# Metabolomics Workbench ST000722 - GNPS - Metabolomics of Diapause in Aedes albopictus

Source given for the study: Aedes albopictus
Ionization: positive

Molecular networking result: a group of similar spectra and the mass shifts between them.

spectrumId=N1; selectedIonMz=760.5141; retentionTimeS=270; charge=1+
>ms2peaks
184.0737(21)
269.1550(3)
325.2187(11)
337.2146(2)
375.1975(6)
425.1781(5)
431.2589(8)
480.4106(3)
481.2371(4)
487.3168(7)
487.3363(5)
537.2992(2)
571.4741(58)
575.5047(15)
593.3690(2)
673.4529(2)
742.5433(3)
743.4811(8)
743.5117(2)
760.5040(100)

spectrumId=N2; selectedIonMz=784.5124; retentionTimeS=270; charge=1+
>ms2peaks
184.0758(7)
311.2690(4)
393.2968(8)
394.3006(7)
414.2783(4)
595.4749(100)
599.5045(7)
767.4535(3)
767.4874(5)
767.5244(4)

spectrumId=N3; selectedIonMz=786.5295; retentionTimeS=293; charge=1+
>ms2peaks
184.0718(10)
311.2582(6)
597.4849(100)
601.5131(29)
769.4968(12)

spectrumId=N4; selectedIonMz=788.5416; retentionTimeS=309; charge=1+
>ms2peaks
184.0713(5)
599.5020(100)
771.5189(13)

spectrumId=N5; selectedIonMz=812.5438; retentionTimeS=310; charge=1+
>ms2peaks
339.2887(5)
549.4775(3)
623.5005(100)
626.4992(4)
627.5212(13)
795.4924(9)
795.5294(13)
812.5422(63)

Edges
N2 to N3: +2.0171, +H2
N2 to N5: +28.0314, +C2H4
N1 to N3: +26.0154, +C2H2
N4 to N5: +24.0022, +C2

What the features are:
N2: [M+NH4]+ of PG 36:6, C42H71O10P (rule-based lipid annotation).
N3: Main product ions: 769.4968 C42H74O10P+, 311.2582 C19H35O3+. Fragments are those of a phosphatidylglycerol (or its isomer BMP). Mass fits PG 36:5, C42H73O10P, as [M+NH4]+. Only the total of carbons and double bonds is known.
N5: PG 38:6, C44H75O10P, [M+NH4]+; phosphatidylglycerol (or its isomer BMP) by its class-specific fragments.
N1: Ion formula C40H75NO10P+; adduct and structure open.
N4: PG 36:4, C42H75O10P, [M+NH4]+; phosphatidylglycerol (or its isomer BMP) by its class-specific fragments.
